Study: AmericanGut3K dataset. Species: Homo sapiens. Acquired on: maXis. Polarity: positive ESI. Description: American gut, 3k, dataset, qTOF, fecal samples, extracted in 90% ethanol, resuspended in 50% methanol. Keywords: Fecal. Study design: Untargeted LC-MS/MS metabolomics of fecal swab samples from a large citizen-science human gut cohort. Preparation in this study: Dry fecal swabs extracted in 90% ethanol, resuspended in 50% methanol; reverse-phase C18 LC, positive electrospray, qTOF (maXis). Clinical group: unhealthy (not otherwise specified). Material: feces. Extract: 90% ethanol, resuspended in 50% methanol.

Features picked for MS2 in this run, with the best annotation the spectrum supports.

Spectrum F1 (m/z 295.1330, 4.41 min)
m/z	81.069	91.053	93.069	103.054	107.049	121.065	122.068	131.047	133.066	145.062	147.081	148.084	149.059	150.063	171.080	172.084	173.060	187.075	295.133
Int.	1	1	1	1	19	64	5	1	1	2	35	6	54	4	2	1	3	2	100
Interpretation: Fragment formulas: 149.059 C9H9O2+, 147.081 C10H11O+, 121.065 C8H9O+, 107.049 C7H7O+. Composition C19H19O3+; not identified further.

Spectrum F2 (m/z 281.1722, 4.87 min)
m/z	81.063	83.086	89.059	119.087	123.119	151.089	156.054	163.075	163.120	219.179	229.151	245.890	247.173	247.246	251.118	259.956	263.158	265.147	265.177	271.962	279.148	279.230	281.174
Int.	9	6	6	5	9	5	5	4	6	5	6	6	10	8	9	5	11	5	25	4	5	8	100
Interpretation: No annotation.

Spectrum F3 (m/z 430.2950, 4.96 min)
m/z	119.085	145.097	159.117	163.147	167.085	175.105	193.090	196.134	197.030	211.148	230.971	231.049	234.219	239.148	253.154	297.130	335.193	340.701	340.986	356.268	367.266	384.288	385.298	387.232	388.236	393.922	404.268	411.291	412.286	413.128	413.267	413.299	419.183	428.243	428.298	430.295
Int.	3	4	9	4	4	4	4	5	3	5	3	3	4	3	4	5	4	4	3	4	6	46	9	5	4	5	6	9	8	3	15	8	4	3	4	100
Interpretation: Composition C26H40NO4+; not identified further.

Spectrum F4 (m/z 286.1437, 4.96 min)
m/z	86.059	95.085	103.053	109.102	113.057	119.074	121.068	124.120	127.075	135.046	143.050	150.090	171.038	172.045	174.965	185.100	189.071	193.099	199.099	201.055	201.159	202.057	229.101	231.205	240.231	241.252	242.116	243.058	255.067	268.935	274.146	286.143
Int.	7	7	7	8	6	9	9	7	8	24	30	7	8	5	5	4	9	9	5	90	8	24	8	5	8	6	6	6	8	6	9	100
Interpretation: Composition C17H20NO3+; not identified further. Likely class: Benzodioxoles.

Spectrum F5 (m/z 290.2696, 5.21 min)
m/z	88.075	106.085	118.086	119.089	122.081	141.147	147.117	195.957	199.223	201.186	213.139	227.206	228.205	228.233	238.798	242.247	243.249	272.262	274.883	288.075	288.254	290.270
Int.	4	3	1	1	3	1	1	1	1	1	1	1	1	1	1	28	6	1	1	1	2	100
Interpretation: Composition C16H36NO3+; not identified further.
Structure candidates for C16H36NO3 [M]+, most likely first: dodecyl-hydroxy-bis(2-hydroxyethyl)azanium, CCCCCCCCCCCC[N+](O)(CCO)CCO, p=30% | none of these, p=70%

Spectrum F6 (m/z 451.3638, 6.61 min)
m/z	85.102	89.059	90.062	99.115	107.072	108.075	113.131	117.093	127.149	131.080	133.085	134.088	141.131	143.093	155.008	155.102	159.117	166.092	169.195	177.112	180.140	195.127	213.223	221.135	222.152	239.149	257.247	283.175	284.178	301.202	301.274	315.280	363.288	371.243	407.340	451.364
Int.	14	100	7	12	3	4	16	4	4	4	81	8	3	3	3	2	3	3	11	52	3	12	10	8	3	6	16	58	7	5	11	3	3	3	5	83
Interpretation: C24H51O7+; most likely C24H50O7 as [M+H]+. No structure assigned. Likely class: Organooxygen compounds.
Structure candidates for C24H50O7 [M+H]+, most likely first: Hexaethylene glycol monododecyl ether, CCCCCCCCCCCCOCCOCCOCCOCCOCCOCCO, p=46% | none of these, p=54%

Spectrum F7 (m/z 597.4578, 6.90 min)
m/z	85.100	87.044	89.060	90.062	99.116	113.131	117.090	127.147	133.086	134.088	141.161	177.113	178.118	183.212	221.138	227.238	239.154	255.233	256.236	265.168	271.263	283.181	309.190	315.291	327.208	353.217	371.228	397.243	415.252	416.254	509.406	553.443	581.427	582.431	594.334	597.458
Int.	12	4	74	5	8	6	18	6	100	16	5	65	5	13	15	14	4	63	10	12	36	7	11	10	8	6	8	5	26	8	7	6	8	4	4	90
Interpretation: C31H65O10+; most likely C31H64O10 as [M+H]+. No structure assigned. Likely class: Organooxygen compounds.
Structure candidates for C31H64O10 [M+H]+, most likely first: CCCCCCCCCCCCCOCCOCCOCCOCCOCCOCCOCCOCCOCCO, p=32% | CC(C)CCCCCCCCCCOCCOCCOCCOCCOCCOCCOCCOCCOCCO, p=5% | CCCCCCCCCCC(C)COCCOCCOCCOCCOCCOCCOCCOCCOCCO, p=4% | none of these, p=59%

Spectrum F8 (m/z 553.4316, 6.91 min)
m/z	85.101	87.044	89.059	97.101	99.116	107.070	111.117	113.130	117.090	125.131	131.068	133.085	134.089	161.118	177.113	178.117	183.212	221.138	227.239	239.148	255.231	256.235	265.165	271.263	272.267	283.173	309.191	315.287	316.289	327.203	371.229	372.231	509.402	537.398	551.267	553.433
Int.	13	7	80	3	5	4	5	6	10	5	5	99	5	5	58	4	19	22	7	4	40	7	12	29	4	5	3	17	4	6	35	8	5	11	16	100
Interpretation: C29H61O9+; most likely C29H60O9 as [M+H]+. No structure assigned. Likely class: Organooxygen compounds.
Structure candidates for C29H60O9 [M+H]+, most likely first: CCCCCCCCCCCCCOCCOCCOCCOCCOCCOCCOCCOCCO, p=23% | none of these, p=77%
